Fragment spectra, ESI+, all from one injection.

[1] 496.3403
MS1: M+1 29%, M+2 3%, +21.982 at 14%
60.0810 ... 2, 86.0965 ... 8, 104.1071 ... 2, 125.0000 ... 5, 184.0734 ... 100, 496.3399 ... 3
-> Ion formula C24H51NO7P+; adduct and structure open. Likely class: Glycerophospholipids. (p = 1.00). It comes off at 929 s. Energy setting: 32.
Annotated peaks: m/z 86.0965 C5H12N+ | m/z 125.0000 C2H6O4P+ | m/z 184.0734 C5H15NO4P+ | m/z 496.3399 C24H51NO7P+ precursor

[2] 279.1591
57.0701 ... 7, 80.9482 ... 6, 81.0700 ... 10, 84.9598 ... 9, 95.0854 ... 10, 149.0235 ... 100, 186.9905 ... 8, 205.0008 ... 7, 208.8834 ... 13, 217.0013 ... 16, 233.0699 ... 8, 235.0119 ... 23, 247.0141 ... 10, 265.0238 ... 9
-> Ion formula C16H23O4+; adduct and structure open. Likely class: Benzene and substituted derivatives. (p = 0.99). It comes off at 922 s. Energy setting: 32.
Candidates for C16H22O4 [M+H]+, with the chance of each: Dibutyl phthalate, CCCCOC(=O)c1ccccc1C(=O)OCCCC (0.26) | O=C1CCC2(CC1)OOC1(O2)C2CC3CC(C2)CC1C3 (0.07) | Diisobutyl phthalate, CC(C)COC(=O)c1ccccc1C(=O)OCC(C)C (0.07) | something else (0.60)
Annotated peaks: m/z 57.0701 C4H9+ | m/z 81.0700 C6H9+ | m/z 95.0854 C7H11+ | m/z 149.0235 C8H5O3+

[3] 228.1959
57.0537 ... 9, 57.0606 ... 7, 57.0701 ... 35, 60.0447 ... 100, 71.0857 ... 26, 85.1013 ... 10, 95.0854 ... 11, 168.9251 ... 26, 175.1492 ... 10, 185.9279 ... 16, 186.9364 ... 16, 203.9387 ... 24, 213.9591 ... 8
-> Ion formula C13H26NO2+; adduct and structure open. (p = 0.97). It comes off at 925 s. Energy setting: 32.
Annotated peaks: m/z 57.0701 C4H9+ | m/z 60.0447 C2H6NO+ | m/z 71.0857 C5H11+ | m/z 85.1013 C6H13+ | m/z 95.0854 C7H11+ | m/z 175.1492 C13H19+

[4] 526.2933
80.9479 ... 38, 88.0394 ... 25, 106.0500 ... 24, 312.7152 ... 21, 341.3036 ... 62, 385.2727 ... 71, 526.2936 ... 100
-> lysophosphatidylethanolamine; LPE 22:6; C27H44NO7P; [M+H]+. It comes off at 924 s. Energy setting: 32.
Annotated peaks: m/z 88.0394 C3H6NO2+ | m/z 106.0500 C3H8NO3+ | m/z 526.2936 C27H45NO7P+ precursor

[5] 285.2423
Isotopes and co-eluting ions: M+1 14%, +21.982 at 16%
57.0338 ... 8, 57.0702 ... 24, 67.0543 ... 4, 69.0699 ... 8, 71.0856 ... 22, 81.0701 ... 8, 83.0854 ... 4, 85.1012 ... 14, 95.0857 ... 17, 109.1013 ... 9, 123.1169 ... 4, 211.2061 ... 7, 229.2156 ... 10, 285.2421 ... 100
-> [M+H-H2O]+ of MG 14:0, C17H34O4; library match, given at the level the spectrum supports. Compound class: monoacylglycerol. It comes off at 923 s. Energy setting: 32.
Annotated peaks: m/z 57.0338 C3H5O+ | m/z 57.0702 C4H9+ | m/z 67.0543 C5H7+ | m/z 69.0699 C5H9+ | m/z 71.0856 C5H11+ | m/z 81.0701 C6H9+ | m/z 83.0854 C6H11+ | m/z 85.1012 C6H13+ | m/z 95.0857 C7H11+ | m/z 109.1013 C8H13+ | m/z 123.1169 C9H15+ | m/z 211.2061 C14H27O+ | m/z 229.2156 C14H29O2+ | m/z 285.2421 C17H33O3+ precursor

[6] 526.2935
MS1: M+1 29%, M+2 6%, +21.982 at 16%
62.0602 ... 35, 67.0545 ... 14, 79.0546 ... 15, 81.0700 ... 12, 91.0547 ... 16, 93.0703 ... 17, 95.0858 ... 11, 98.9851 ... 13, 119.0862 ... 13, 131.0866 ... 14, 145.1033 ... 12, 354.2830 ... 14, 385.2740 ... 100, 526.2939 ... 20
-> Lipid: LPE 22:6 (C27H44NO7P, [M+H]+). Double-bond position and branching are not determined. It comes off at 929 s. Energy setting: 32.
Annotated peaks: m/z 62.0602 C2H8NO+ | m/z 67.0545 C5H7+ | m/z 79.0546 C6H7+ | m/z 81.0700 C6H9+ | m/z 91.0547 C7H7+ | m/z 93.0703 C7H9+ | m/z 95.0858 C7H11+ | m/z 98.9851 H4O4P+ | m/z 119.0862 C9H11+ | m/z 131.0866 C10H11+ | m/z 385.2740 C25H37O3+ | m/z 526.2939 C27H45NO7P+ precursor

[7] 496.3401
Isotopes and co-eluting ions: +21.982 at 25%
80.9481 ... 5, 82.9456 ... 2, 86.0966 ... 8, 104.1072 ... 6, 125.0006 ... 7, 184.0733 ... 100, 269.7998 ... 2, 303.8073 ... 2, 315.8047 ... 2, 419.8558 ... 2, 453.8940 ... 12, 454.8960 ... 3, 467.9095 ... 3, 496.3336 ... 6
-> Level 3: LPC 16:0 | C24H50NO7P | [M+H]+. It comes off at 934 s. Energy setting: 32.
Annotated peaks: m/z 86.0966 C5H12N+ | m/z 104.1072 C5H14NO+ | m/z 125.0006 C2H6O4P+ | m/z 184.0733 C5H15NO4P+

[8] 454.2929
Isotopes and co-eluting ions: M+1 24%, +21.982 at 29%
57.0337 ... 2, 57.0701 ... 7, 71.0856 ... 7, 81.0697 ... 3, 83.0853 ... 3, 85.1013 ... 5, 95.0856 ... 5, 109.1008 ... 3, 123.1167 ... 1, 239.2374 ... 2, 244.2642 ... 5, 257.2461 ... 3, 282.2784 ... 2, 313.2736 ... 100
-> Lipid: LPE 16:0 (C21H44NO7P, [M+H]+). It comes off at 932 s. Energy setting: 32.
Annotated peaks: m/z 57.0701 C4H9+ | m/z 71.0856 C5H11+ | m/z 85.1013 C6H13+ | m/z 95.0856 C7H11+ | m/z 244.2642 C15H34NO+ | m/z 313.2736 C19H37O3+

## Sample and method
Organism: Homo sapiens
MS platform: Thermo Q Exactive HF-X Orbitrap
Preparation in this study: Seminal plasma (50 µL) extracted with methanol containing tryptophan-d5, dried, reconstituted in water-methanol; reversed-phase UPLC HSS T3 C18, Q Exactive HF-X Orbitrap.
Clinical group: normal semen quality
Birth outcome: Not-live birth
Material: seminal plasma
This injection: seminal quality: NSQ; chromatography: Reversed phase; Acquity UPLC HSS T3 C18 (100 x 2.1mm, 1.8um)
Title: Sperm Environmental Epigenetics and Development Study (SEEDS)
